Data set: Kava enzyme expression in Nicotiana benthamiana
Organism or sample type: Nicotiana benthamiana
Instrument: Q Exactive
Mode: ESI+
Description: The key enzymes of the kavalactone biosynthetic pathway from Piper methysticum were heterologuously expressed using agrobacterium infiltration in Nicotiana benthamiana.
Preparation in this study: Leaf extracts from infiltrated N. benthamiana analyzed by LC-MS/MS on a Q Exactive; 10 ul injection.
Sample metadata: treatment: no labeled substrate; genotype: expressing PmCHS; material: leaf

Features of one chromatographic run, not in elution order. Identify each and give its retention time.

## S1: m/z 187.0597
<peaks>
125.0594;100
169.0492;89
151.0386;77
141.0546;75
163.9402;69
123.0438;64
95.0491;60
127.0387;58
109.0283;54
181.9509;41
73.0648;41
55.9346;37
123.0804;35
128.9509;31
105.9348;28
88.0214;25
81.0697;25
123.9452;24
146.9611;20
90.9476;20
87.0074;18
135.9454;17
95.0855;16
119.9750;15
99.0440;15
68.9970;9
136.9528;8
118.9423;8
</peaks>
C8H11O5+; most likely C8H10O5 as [M+H]+. No structure assigned. (p = 0.83). Observed at 2.95 min.
Peak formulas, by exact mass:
  169.0492 = C8H9O4+ loss of H2O
  151.0386 = C8H7O3+ loss of 2 H2O
  141.0546 = C7H9O3+ loss of CH2O2
  127.0387 = C6H7O3+ loss of C2H4O2
  125.0594 = C7H9O2+ loss of CH2O3
  123.0438 = C7H7O2+ loss of CH2O2 + H2O
  109.0283 = C6H5O2+ loss of C2H6O3
  99.0440 = C5H7O2+ loss of C3H4O3
  95.0491 = C6H7O+ loss of C2H4O4
  87.0074 = C3H3O3+ loss of C5H8O2
  81.0697 = C6H9+ loss of C2H2O5
  73.0648 = C4H9O+ loss of C4H2O4
  68.9970 = C3HO2+ loss of C5H10O3

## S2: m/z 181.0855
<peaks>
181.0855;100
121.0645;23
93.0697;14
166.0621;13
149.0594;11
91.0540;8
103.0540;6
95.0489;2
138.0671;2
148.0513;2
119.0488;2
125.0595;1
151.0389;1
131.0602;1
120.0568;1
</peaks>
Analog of 2,5-Dimethylresorcinol (Cc1cc(O)c(C)c(O)c1); mass difference +42.0106, +C2H2O. So [M+H]+ of C10H12O3. Treat the relationship as a lead only. Observed at 3.32 min.
Peak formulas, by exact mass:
  181.0855 = C10H13O3+ precursor
  166.0621 = C9H10O3+•
  121.0645 = C8H9O+ loss of C2H4O2
  119.0488 = C8H7O+ loss of C2H6O2
  95.0489 = C6H7O+ loss of C4H6O2
  93.0697 = C7H9+ loss of C3H4O3
  91.0540 = C7H7+ loss of C3H6O3

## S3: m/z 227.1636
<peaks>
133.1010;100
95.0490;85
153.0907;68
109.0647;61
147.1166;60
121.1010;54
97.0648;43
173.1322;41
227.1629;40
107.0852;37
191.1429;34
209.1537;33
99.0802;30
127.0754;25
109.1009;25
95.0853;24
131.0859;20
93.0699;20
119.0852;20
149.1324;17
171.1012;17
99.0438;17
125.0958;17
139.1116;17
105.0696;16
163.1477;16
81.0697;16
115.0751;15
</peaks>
C13H23O3+; most likely C13H22O3 as [M+H]+. No structure assigned. (p = 0.92). Observed at 4.10 min.
Peak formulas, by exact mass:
  227.1629 = C13H23O3+ precursor
  209.1537 = C13H21O2+ loss of H2O
  191.1429 = C13H19O+ loss of 2 H2O
  173.1322 = C13H17+ loss of 3 H2O
  171.1012 = C9H15O3+ loss of C4H8
  163.1477 = C12H19+ loss of CH2O2 + H2O
  153.0907 = C9H13O2+ loss of C4H10O
  149.1324 = C11H17+ loss of C2H6O3
  147.1166 = C11H15+ loss of C2H8O3
  139.1116 = C9H15O+ loss of C4H8O2
  133.1010 = C10H13+ loss of C3H10O3
  131.0859 = C10H11+ loss of C3H12O3
  127.0754 = C7H11O2+ loss of C6H12O
  125.0958 = C8H13O+ loss of C5H10O2
  121.1010 = C9H13+ loss of C4H10O3
  119.0852 = C9H11+ loss of C4H12O3
  115.0751 = C6H11O2+ loss of C7H12O
  109.1009 = C8H13+ loss of C5H10O3
  109.0647 = C7H9O+ loss of C6H14O2
  107.0852 = C8H11+ loss of C5H12O3
  105.0696 = C8H9+ loss of C5H14O3
  99.0802 = C6H11O+ loss of C7H12O2
  99.0438 = C5H7O2+ loss of C8H16O
  97.0648 = C6H9O+ loss of C7H14O2
  95.0853 = C7H11+ loss of C6H12O3
  95.0490 = C6H7O+ loss of C7H16O2
  93.0699 = C7H9+ loss of C6H14O3
  81.0697 = C6H9+ loss of C7H14O3

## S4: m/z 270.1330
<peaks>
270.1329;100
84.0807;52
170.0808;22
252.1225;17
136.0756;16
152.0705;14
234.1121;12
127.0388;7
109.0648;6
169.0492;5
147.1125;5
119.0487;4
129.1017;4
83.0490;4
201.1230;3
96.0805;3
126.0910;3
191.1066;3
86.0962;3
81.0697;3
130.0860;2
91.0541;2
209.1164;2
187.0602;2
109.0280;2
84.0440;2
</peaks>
Ion formula C13H20NO5+; adduct and structure open. (p = 0.99). Observed at 3.09 min.
Peak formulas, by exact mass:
  270.1329 = C13H20NO5+ precursor
  252.1225 = C13H18NO4+ loss of H2O
  234.1121 = C13H16NO3+ loss of 2 H2O
  209.1164 = C12H17O3+ loss of CH3NO2
  191.1066 = C12H15O2+ loss of CH5NO3
  170.0808 = C8H12NO3+ loss of C5H8O2
  169.0492 = C8H9O4+ loss of C5H11NO
  152.0705 = C8H10NO2+ loss of C5H10O3
  136.0756 = C8H10NO+ loss of C5H10O4
  130.0860 = C6H12NO2+ loss of C7H8O3
  127.0388 = C6H7O3+ loss of C7H13NO2
  126.0910 = C7H12NO+ loss of C6H8O4
  119.0487 = C8H7O+ loss of C5H13NO4
  109.0648 = C7H9O+ loss of C6H11NO4
  96.0805 = C6H10N+ loss of C7H10O5
  91.0541 = C7H7+ loss of C6H13NO5
  86.0962 = C5H12N+ loss of C8H8O5
  84.0807 = C5H10N+ loss of C8H10O5
  83.0490 = C5H7O+ loss of C8H13NO4
  81.0697 = C6H9+ loss of C7H11NO5

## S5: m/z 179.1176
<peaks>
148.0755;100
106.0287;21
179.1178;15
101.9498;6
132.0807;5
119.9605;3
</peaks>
Ion formula C10H15N2O+; adduct and structure open. (p = 1.00). Observed at 1.27 min.
Peak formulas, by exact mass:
  179.1178 = C10H15N2O+ precursor
  148.0755 = C9H10NO+ loss of CH5N
  132.0807 = C9H10N+ loss of CH5NO
  106.0287 = C6H4NO+ loss of C4H11N

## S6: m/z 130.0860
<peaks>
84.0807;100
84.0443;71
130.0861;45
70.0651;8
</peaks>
Ion formula C6H12NO2+; adduct and structure open. (p = 1.00). Observed at 1.22 min.
Peak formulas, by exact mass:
  130.0861 = C6H12NO2+ precursor
  84.0807 = C5H10N+ loss of CH2O2
  84.0443 = C4H6NO+ loss of C2H6O
  70.0651 = C4H8N+ loss of C2H4O2

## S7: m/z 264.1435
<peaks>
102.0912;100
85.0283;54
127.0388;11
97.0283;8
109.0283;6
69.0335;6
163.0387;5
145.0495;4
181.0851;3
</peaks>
C11H22NO6+; most likely C11H21NO6 as [M+H]+. No structure assigned. (p = 0.86). Observed at 3.91 min.
Peak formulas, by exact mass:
  127.0388 = C6H7O3+ loss of C5H15NO3
  109.0283 = C6H5O2+ loss of C5H17NO4
  102.0912 = C5H12NO+ loss of C6H10O5
  97.0283 = C5H5O2+ loss of C6H17NO4
  85.0283 = C4H5O2+ loss of C7H17NO4
  69.0335 = C4H5O+ loss of C7H17NO5
Ranked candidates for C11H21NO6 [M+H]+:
  15% CC(C)CC=NOC1OC(CO)C(O)C(O)C1O (in silico)
  3% CC(C)CC(=O)NC1OC(CO)C(O)C(O)C1O
  82% none of these

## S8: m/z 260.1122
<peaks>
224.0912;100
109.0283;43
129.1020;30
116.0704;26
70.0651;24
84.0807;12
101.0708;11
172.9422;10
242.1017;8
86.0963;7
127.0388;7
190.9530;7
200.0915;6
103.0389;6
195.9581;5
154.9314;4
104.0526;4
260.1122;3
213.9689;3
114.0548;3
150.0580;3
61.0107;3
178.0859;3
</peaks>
C11H18NO6+; most likely C11H17NO6 as [M+H]+. No structure assigned. (p = 0.90). Observed at 3.24 min.
Peak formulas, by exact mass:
  260.1122 = C11H18NO6+ precursor
  242.1017 = C11H16NO5+ loss of H2O
  224.0912 = C11H14NO4+ loss of 2 H2O
  200.0915 = C9H14NO4+ loss of C2H4O2
  127.0388 = C6H7O3+ loss of C5H11NO3
  116.0704 = C5H10NO2+ loss of C6H8O4
  109.0283 = C6H5O2+ loss of C5H13NO4
  103.0389 = C4H7O3+ loss of C7H11NO3
  86.0963 = C5H12N+ loss of C6H6O6
  84.0807 = C5H10N+ loss of C6H8O6
  70.0651 = C4H8N+ loss of C7H10O6
Ranked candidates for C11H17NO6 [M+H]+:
  19% CC(O)(CC(=O)O)CC(=O)N1CCCC1C(=O)O (in silico)
  81% none of these
